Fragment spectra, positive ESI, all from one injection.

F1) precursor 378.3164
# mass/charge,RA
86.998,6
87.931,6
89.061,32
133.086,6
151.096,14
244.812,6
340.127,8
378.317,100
Unknown. Retention 7.9 min.

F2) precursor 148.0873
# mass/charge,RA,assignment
64.928,35,
66.035,77,C4H4N+ (loss of C4H6N2)
67.030,9,C3H3N2+ (loss of C5H7N)
80.050,6,C5H6N+ (loss of C3H4N2)
105.071,8,
107.061,96,C6H7N2+ (loss of C2H3N)
108.069,5,
121.076,7,C7H9N2+ (loss of HCN)
123.965,80,
124.969,55,
125.071,7,
148.087,100,C8H10N3+ precursor
Composition C8H10N3+; not identified further. Retention 7.9 min.

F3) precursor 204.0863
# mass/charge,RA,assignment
68.050,24,C4H6N+ (loss of C4H8O5)
84.045,14,C4H6NO+ (loss of C4H8O4)
96.045,74,C5H6NO+ (loss of C3H8O4)
97.029,62,C5H5O2+ (loss of C3H9NO3)
110.060,15,C6H8NO+ (loss of C2H6O4)
114.055,100,C5H8NO2+ (loss of C3H6O3)
122.071,8,
126.055,33,C6H8NO2+ (loss of C2H6O3)
127.039,7,C6H7O3+ (loss of C2H7NO2)
138.055,24,C7H8NO2+ (loss of CH6O3)
156.065,7,C7H10NO3+ (loss of CH4O2)
163.097,11,
168.065,17,C8H10NO3+ (loss of 2 H2O)
204.086,84,C8H14NO5+ precursor
Composition C8H14NO5+; not identified further. Likely class: Organooxygen compounds. Retention 7.9 min.

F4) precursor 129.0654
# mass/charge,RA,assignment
58.066,37,C3H8N+ (loss of C2HNO2)
59.061,100,C2H7N2+ (loss of C3H2O2)
60.045,81,C2H6NO+ (loss of C3H3NO)
70.066,8,C4H8N+ (loss of CHNO2)
71.069,7,
83.061,40,C4H7N2+ (loss of CH2O2)
87.055,4,C3H7N2O+ (loss of C2H2O)
101.071,7,C4H9N2O+ (loss of CO)
112.095,31,
Composition C5H9N2O2+; not identified further. Retention 7.9 min.

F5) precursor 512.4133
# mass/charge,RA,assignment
89.060,100,C4H9O2+
133.085,47,C6H13O3+
177.111,11,
327.199,46,
495.385,5,
512.414,10,C26H58NO8+ precursor
Ion C26H58NO8+, likely [M+NH4]+ of C26H54O8; structure open. Likely class: Organooxygen compounds. Retention 7.9 min.
Structure candidates for C26H54O8 [M+NH4]+, most likely first: Dodecylheptaglycol, CCCCCCCCCCCCOCCOCCOCCOCCOCCOCCOCCO 0.30; CCCCCCCCCCC(C)OCCOCCOCCOCCOCCOCCOCCO (in silico) 0.05; other 0.65

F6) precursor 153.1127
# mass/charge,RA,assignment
68.050,5,C4H6N+ (loss of C3H7N3)
70.066,16,C4H8N+ (loss of C3H5N3)
71.061,11,C3H7N2+ (loss of C4H6N2)
85.076,10,C4H9N2+ (loss of C3H4N2)
91.962,5,
95.060,16,C5H7N2+ (loss of C2H6N2)
109.076,5,C6H9N2+ (loss of CH4N2)
110.071,16,C5H8N3+ (loss of C2H5N)
111.079,6,
111.091,20,C6H11N2+ (loss of CH2N2)
112.087,100,C5H10N3+ (loss of C2H3N)
117.959,5,
136.086,54,C7H10N3+ (loss of NH3)
153.113,36,C7H13N4+ precursor
Best ion formula, uncertain: C7H13N4+. Retention 7.9 min.

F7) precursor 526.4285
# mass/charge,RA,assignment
89.061,100,
133.086,45,
177.112,10,
327.202,47,C14H31O8+ (loss of C13H29N)
526.434,12,C27H60NO8+ precursor
Ion C27H60NO8+, likely [M+NH4]+ of C27H56O8; structure open. Likely class: Organooxygen compounds. Retention 7.9 min.
Structure candidates for C27H56O8 [M+NH4]+, most likely first: CCCCCCCCCCCCCOCCOCCOCCOCCOCCOCCOCCO 0.19; CCCCCCCCCCCC(C)OCCOCCOCCOCCOCCOCCOCCO (in silico) 0.10; other 0.71

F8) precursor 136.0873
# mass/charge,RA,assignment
54.035,5,C3H4N+ (loss of C4H6N2)
68.050,15,C4H6N+ (loss of C3H4N2)
81.045,2,C4H5N2+ (loss of C3H5N)
82.066,2,C5H8N+ (loss of C2H2N2)
83.061,2,C4H7N2+ (loss of C3H3N)
93.045,4,C5H5N2+ (loss of C2H5N)
95.061,41,C5H7N2+ (loss of C2H3N)
96.069,32,
107.061,2,C6H7N2+ (loss of CH3N)
109.077,42,C6H9N2+ (loss of HCN)
119.061,4,C7H7N2+ (loss of NH3)
136.087,100,C7H10N3+ precursor
Composition C7H10N3+; not identified further. Retention 8.0 min.

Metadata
Sample origin: Solanum tuberosum
Mass spectrometer: Orbitrap
Extract: methanol with 1% acetic acid
Material: tuber skin (periderm)
Repository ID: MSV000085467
